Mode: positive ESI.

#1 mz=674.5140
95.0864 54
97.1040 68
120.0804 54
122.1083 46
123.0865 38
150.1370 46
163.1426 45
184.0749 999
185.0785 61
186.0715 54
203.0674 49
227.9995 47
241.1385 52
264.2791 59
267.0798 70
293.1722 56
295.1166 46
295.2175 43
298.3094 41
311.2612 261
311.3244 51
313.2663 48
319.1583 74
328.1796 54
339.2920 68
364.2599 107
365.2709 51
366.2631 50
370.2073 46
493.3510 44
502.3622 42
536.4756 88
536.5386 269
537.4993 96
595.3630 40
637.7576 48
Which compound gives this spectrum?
The ion is best explained as C37H73NO7P+. Eluted at 8.0 min.
Peak formulas, by exact mass: 95.0864: C7H11+ | 120.0804: C8H10N+ | 203.0674: C5H16O6P+ | 298.3094: C19H40NO+ | 311.2612: C22H33N+• | 364.2599: C18H39NO4P+ | 365.2709: C22H37O4+ | 366.2631: C21H36NO4+ | 536.5386: C35H70NO2+

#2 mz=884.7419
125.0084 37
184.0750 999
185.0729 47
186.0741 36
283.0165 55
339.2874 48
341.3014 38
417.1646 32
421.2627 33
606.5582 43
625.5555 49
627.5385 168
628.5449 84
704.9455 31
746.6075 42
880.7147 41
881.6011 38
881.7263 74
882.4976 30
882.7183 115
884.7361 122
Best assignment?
ether phosphatidylcholine; PC O-44:2; C52H102NO7P; [M+H]+. Only the total of carbons and double bonds is known. Eluted at 9.3 min.
Peak formulas, by exact mass: 339.2874: C21H39O3+ | 606.5582: C35H77NO4P+ | 628.5449: C37H75NO4P+ | 746.6075: C42H85NO7P+

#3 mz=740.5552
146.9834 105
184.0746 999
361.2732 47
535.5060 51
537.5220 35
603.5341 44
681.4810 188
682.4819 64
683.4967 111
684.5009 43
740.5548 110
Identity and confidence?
The ion is C40H80NNaO7P+. Eluted at 9.0 min.
Peak formulas, by exact mass: 146.9834: C4H4O4P+ | 681.4810: C37H71NaO7P+ | 683.4967: C37H73NaO7P+ | 740.5548: C40H80NNaO7P+ (precursor)

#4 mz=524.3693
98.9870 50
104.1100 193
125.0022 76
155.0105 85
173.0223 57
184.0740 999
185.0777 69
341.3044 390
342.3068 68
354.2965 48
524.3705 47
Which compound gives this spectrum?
The ion is C26H55NO7P+. Likely class: Glycerophospholipids. Eluted at 7.4 min.
Peak formulas, by exact mass: 155.0105: C3H8O5P+ | 173.0223: C3H10O6P+ | 341.3044: C21H41O3+ | 524.3705: C26H55NO7P+ (precursor)

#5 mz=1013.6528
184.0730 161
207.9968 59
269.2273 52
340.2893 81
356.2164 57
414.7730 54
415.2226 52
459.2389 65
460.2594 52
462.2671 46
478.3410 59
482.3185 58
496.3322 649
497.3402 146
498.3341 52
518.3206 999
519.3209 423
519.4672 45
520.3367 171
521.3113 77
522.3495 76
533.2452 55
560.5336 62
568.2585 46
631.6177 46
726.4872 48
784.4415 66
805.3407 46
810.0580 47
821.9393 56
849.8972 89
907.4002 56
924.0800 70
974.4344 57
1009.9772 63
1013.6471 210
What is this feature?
The ion is C48H100N2NaO14P2+. Another ion of the same compound would help confirm this. Eluted at 6.7 min.

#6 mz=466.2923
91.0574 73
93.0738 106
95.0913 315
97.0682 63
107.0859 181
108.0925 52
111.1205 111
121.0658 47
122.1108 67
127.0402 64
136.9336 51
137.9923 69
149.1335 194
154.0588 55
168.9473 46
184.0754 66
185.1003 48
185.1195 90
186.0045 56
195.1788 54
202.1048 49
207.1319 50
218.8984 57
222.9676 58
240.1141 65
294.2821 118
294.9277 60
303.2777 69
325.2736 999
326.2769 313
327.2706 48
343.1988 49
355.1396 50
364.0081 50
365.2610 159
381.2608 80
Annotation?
The ion is C22H45NO7P+. Eluted at 6.5 min.
Peak formulas, by exact mass: 107.0859: C8H11+ | 121.0658: C8H9O+ | 127.0402: C6H7O3+ | 149.1335: C11H17+ | 325.2736: C20H37O3+

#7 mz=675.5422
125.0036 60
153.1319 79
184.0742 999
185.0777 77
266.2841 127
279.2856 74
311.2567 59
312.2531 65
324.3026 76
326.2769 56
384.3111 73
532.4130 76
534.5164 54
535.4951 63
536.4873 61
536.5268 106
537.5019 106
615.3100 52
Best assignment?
The ion is C37H76N2O6P+. Eluted at 9.8 min.
Peak formulas, by exact mass: 266.2841: C18H36N+ | 311.2567: C19H35O3+ | 312.2531: C18H34NO3+ | 532.4130: C29H59NO5P+ | 535.4951: C30H68N2O3P+ | 537.5019: C33H65N2O3+

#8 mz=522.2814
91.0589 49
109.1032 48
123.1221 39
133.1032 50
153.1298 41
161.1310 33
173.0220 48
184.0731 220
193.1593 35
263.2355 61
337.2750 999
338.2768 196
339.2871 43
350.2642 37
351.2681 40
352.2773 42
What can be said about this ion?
[M+H]+ of LPS 18:2, C24H44NO9P. Eluted at 6.3 min.
Peak formulas, by exact mass: 173.0220: C3H10O6P+ | 263.2355: C18H31O+ | 337.2750: C21H37O3+

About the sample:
Organism or sample type: Homo sapiens
MS platform: maXis
Preparation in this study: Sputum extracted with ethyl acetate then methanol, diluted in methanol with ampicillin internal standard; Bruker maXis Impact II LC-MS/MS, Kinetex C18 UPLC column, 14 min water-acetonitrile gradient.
Material: sputum
Extract: ethyl acetate and methanol
Clinical group: cystic fibrosis
Method: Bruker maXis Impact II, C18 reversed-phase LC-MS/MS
Title: Longitudinal CF Sputum Samples
